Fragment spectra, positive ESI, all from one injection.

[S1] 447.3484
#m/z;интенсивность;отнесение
55.055;0.23;C4H7+
57.070;0.65;C4H9+
67.055;0.31;C5H7+
69.070;0.62;C5H9+
71.086;0.49;
81.070;0.90;C6H9+
83.086;0.60;C6H11+
85.065;0.26;C5H9O+
85.101;0.26;
93.070;0.52;C7H9+
95.049;0.45;
95.086;1.00;C7H11+
97.065;0.35;C6H9O+
97.101;0.41;C7H13+
105.070;0.41;C8H9+
107.085;0.71;C8H11+
109.065;0.24;
109.101;0.73;C8H13+
111.117;0.21;
119.085;0.38;C9H11+
121.101;0.66;
123.081;0.31;
123.117;0.39;C9H15+
125.097;0.23;
131.085;0.24;C10H11+
133.101;0.55;
135.117;0.50;C10H15+
137.133;0.30;C10H17+
145.101;0.34;C11H13+
147.117;0.35;C11H15+
149.133;0.31;C11H17+
159.117;0.23;C12H15+
161.132;0.32;C12H17+
189.164;0.25;
411.331;0.25;
429.344;0.33;
Annotation: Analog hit: Ergosterol peroxide | CC(C)C(C)C=CC(C)C1CCC2C1(C)CCC1C23C=CC2(CC(O)CCC12C)OO3 | [M+H]+ | delta +18.0106 | +H2O. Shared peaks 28, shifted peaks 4. That gives C28H47O4+. The formula is firmer than the structure. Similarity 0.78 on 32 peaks. Retention time: 5.4 min.

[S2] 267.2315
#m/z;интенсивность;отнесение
55.018;0.18;C3H3O+
55.055;0.16;C4H7+
57.070;0.39;C4H9+
67.055;0.27;C5H7+
69.070;0.54;C5H9+ (loss of C12H22O2)
71.086;0.27;C5H11+ (loss of C12H20O2)
79.054;0.11;C6H7+ (loss of C11H24O2)
81.070;0.46;C6H9+ (loss of C11H22O2)
83.086;0.39;C6H11+ (loss of C11H20O2)
85.065;0.08;C5H9O+ (loss of C12H22O)
85.101;0.13;C6H13+ (loss of C11H18O2)
93.070;0.19;C7H9+ (loss of C10H22O2)
95.086;1.00;C7H11+ (loss of C10H20O2)
97.065;0.09;C6H9O+ (loss of C11H22O)
97.101;0.20;C7H13+ (loss of C10H18O2)
98.984;0.08;
107.086;0.23;C8H11+ (loss of C9H20O2)
109.101;0.38;C8H13+ (loss of C9H18O2)
111.081;0.19;C7H11O+ (loss of C10H20O)
111.117;0.09;C8H15+ (loss of C9H16O2)
119.086;0.11;C9H11+ (loss of C8H20O2)
121.101;0.18;
123.117;0.19;C9H15+ (loss of C8H16O2)
127.112;0.11;C8H15O+ (loss of C9H16O)
133.101;0.15;
135.117;0.19;C10H15+ (loss of C7H16O2)
141.127;0.08;
147.117;0.13;
151.112;0.07;C10H15O+ (loss of C7H16O)
153.127;0.49;C10H17O+ (loss of C7H14O)
155.085;0.08;
161.133;0.09;
225.128;0.36;
231.211;0.23;C17H27+ (loss of 2 H2O)
249.147;0.14;
249.221;0.19;C17H29O+ (loss of H2O)
Annotation: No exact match. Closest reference: FA 18:1 ([M+H]+ 283.2632), shifted by -16.0313 (-CH4). (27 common, 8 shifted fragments) Likely C17H30O2, observed as [M+H]+. The formula is firmer than the structure. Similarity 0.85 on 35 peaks. Retention time: 5.4 min.

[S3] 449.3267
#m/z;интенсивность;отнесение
57.070;0.35;C4H9+
69.070;0.38;C5H9+
71.086;0.47;C5H11+
81.070;0.45;C6H9+
83.086;0.38;C6H11+
85.101;0.32;C6H13+
89.060;0.16;
93.070;0.22;C7H9+
95.049;0.18;C6H7O+
95.086;0.61;C7H11+
97.101;0.29;C7H13+
99.044;0.23;C5H7O2+
107.086;0.35;C8H11+
109.101;0.44;C8H13+
111.117;0.22;C8H15+
119.086;0.21;C9H11+
121.101;0.38;
123.117;0.28;C9H15+
133.101;0.22;
135.080;0.18;C9H11O+
135.117;0.33;C10H15+
145.101;0.20;C11H13+
147.117;0.22;C11H15+
149.133;0.20;C11H17+
181.122;0.19;C11H17O2+
185.132;0.20;C14H17+
199.148;0.26;C15H19+
221.155;0.17;C14H21O2+
235.169;0.28;C15H23O2+
245.154;0.25;C16H21O2+
275.273;0.17;C20H35+ (loss of C7H10O5)
369.298;0.35;
375.326;0.48;C25H43O2+ (loss of C2H2O3)
385.310;1.00;C26H41O2+ (loss of CH2O2 + H2O)
403.322;0.48;C26H43O3+ (loss of CH2O2)
431.310;0.18;
Annotation: Best ion formula, uncertain: C27H45O5+. Confidence 0.81. Retention time: 5.5 min.

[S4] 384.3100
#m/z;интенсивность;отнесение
57.070;0.42;C4H9+
67.055;0.30;C5H7+
69.070;0.39;C5H9+
71.086;0.35;C5H11+
81.070;0.93;C6H9+
83.086;0.49;C6H11+
85.101;0.24;C6H13+
91.054;0.29;C7H7+
93.070;0.35;C7H9+
95.086;1.00;C7H11+
97.065;0.23;C6H9O+
97.101;0.56;C7H13+
105.070;0.16;C8H9+
107.086;0.33;C8H11+
109.101;0.67;C8H13+
111.117;0.23;C8H15+
119.086;0.20;C9H11+
121.101;0.41;
123.117;0.34;C9H15+
131.086;0.18;C10H11+
133.101;0.28;
135.117;0.41;C10H15+
137.133;0.18;C10H17+
147.117;0.24;C11H15+
149.133;0.26;C11H17+
161.133;0.16;C12H17+
249.222;0.16;C17H29O+ (loss of C5H13NO3)
303.268;0.30;C21H35O+ (loss of CH7NO3)
331.263;0.45;C22H35O2+ (loss of 2 H2O + NH3)
347.295;0.26;
348.298;0.21;
349.274;0.59;C22H37O3+ (loss of H2O + NH3)
349.311;0.25;
365.305;0.19;
366.307;0.16;
367.285;0.74;C22H39O4+ (loss of NH3)
Annotation: Ion C22H42NO4+, likely [M+NH4]+ of C22H38O4; structure open. Confidence 0.96. Retention time: 5.6 min.

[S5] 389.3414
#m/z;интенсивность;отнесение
55.055;0.17;C4H7+
57.070;0.20;C4H9+
69.070;0.59;C5H9+
71.086;0.18;C5H11+
81.070;0.92;C6H9+
83.086;0.45;C6H11+
85.101;0.19;C6H13+
89.060;0.67;
93.070;0.63;C7H9+
95.086;0.88;C7H11+
97.065;0.52;C6H9O+
97.101;0.25;C7H13+
105.070;0.18;C8H9+
107.086;0.80;C8H11+
109.101;0.65;C8H13+
111.080;0.14;C7H11O+
112.142;0.12;
121.101;0.43;
123.117;0.50;C9H15+
133.086;0.24;
133.101;0.26;
135.117;0.63;C10H15+
145.101;0.13;C11H13+
147.117;0.15;C11H15+
149.133;0.29;C11H17+
151.112;0.20;C10H15O+
153.906;0.12;
161.134;0.14;
163.148;0.28;C12H19+
177.164;0.16;C13H21+
213.164;0.17;C16H21+ (loss of C10H24O2)
237.222;0.47;C16H29O+ (loss of C10H16O)
261.258;0.27;C19H33+ (loss of C7H12O2)
353.321;0.42;C26H41+ (loss of 2 H2O)
371.331;1.00;C26H43O+ (loss of H2O)
389.340;0.47;precursor
Annotation: Composition C26H45O2+; not identified further. Confidence 0.99. Retention time: 5.9 min.

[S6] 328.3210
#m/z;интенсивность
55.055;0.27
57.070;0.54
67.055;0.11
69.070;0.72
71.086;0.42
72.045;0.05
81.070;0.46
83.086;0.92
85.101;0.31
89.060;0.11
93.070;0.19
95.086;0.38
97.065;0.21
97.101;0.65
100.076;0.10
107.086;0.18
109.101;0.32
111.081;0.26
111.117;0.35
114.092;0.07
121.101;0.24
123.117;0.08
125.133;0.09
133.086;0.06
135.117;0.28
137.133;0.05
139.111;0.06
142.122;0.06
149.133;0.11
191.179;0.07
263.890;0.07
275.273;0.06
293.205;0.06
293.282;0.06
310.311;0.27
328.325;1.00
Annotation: Unassigned. Retention time: 5.9 min.

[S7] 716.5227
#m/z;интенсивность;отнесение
57.034;0.06;C3H5O+
57.070;0.24;C4H9+
59.050;0.37;C3H7O+
67.055;0.30;C5H7+
69.070;0.18;C5H9+
71.086;0.17;C5H11+
79.055;0.05;C6H7+
81.070;0.52;C6H9+
83.086;0.25;C6H11+
85.101;0.17;C6H13+
87.044;0.24;C4H7O2+
89.060;0.05;
93.070;0.17;C7H9+
95.086;0.49;C7H11+
97.101;0.21;C7H13+
99.044;0.05;C5H7O2+
107.085;0.13;C8H11+
109.101;0.27;C8H13+
111.117;0.06;C8H15+
115.076;0.05;C6H11O2+
117.091;0.06;C6H13O2+
119.086;0.05;C9H11+
121.102;0.25;
123.080;0.05;
123.117;0.08;C9H15+
125.096;0.05;
127.113;0.04;
131.034;0.20;C5H7O4+
133.101;0.07;
135.117;0.15;C10H15+
189.112;0.07;C9H17O4+
227.128;0.15;C12H19O4+
282.279;0.07;C18H36NO+
447.340;0.05;
575.504;1.00;C37H67O4+ (loss of C2H8NO4P)
576.505;0.17;
Annotation: Lipid: PE 34:2 (C39H74NO8P, [M+H]+). Retention time: 6.1 min.

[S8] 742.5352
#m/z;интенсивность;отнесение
55.055;0.12;C4H7+
57.034;0.04;C3H5O+
57.070;0.11;C4H9+
67.055;0.38;C5H7+
69.070;0.24;C5H9+
71.086;0.09;C5H11+
79.055;0.11;C6H7+
81.070;0.51;C6H9+
83.086;0.22;C6H11+
86.096;0.04;
91.054;0.06;C7H7+
93.070;0.15;C7H9+
95.086;0.46;C7H11+
97.101;0.15;C7H13+
107.086;0.10;C8H11+
109.101;0.28;C8H13+
111.117;0.05;C8H15+
119.085;0.04;
120.966;0.04;
121.101;0.19;
123.117;0.12;C9H15+
135.117;0.15;C10H15+
137.132;0.06;C10H17+
149.133;0.07;C11H17+
161.133;0.04;C12H17+
163.148;0.04;
184.073;0.04;C5H15NO4P+
195.003;0.06;
265.252;0.07;C18H33O+
306.280;0.08;C20H36NO+
308.294;0.08;C20H38NO+
339.288;0.04;C21H39O3+
447.346;0.04;
600.507;0.04;
601.520;1.00;C39H69O4+ (loss of C2H8NO4P)
602.523;0.11;
Annotation: Composition C41H77NO8P+; not identified further. Likely class: Glycerophospholipids. Confidence 0.99. Retention time: 7.7 min.

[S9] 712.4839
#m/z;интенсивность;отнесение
57.070;0.11;C4H9+
67.055;0.07;C5H7+
69.070;0.09;C5H9+
71.086;0.06;C5H11+
80.948;0.04;
81.070;0.09;C6H9+
83.086;0.05;C6H11+
85.101;0.06;C6H13+
86.097;0.13;C5H12N+
90.977;0.13;
95.085;0.10;C7H11+
97.101;0.05;C7H13+
109.101;0.08;C8H13+
120.966;0.83;
121.101;0.04;
123.117;0.04;C9H15+
135.117;0.04;C10H15+
145.998;0.02;
146.982;0.09;C2H5NaO4P+
158.964;0.07;
164.008;1.00;C2H8NNaO4P+
226.952;0.15;
528.474;0.09;C33H63NNaO2+ (loss of C4H9O6P)
529.476;0.07;C32H66O3P+ (loss of C5H6NNaO5)
549.486;0.13;
571.469;0.16;C35H64NaO4+ (loss of C2H8NO4P)
652.469;0.05;C35H68NNaO6P+ (loss of C2H4O2)
653.471;0.04;
669.441;0.07;
Annotation: Ion C37H72NNaO8P+, likely [M+Na]+ of C37H72NO8P; structure open. Likely class: Glycerophospholipids. Confidence 0.94. Retention time: 7.7 min.

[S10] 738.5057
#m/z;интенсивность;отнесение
55.055;0.02;
57.070;0.07;C4H9+
67.055;0.08;C5H7+
69.070;0.08;C5H9+
71.086;0.06;C5H11+
79.054;0.03;
81.070;0.15;C6H9+
83.086;0.09;C6H11+
90.977;0.02;
93.070;0.05;C7H9+
95.085;0.12;C7H11+
97.101;0.05;C7H13+
107.085;0.05;C8H11+
109.101;0.06;C8H13+
120.966;0.93;
121.101;0.06;
123.117;0.04;C9H15+
145.998;0.03;
164.008;1.00;C2H8NNaO4P+
184.074;0.08;
361.275;0.02;
575.502;0.09;
597.485;0.24;C37H66NaO4+ (loss of C2H8NO4P)
695.459;0.07;
738.509;0.09;precursor
Annotation: Composition C39H74NNaO8P+; not identified further. Likely class: Glycerophospholipids. Confidence 0.93. Retention time: 7.7 min.

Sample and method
Species: Homo sapiens
Mass spectrometer: Q Exactive
Study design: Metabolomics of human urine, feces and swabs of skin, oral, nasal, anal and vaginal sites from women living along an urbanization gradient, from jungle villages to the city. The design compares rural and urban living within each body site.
Method: C18 positive ESI, Q Exactive
Extract: ethanol-water (9:1)
Material: oral cavity
Clinical group: healthy
Project: Amerindians UrbanizationGradient
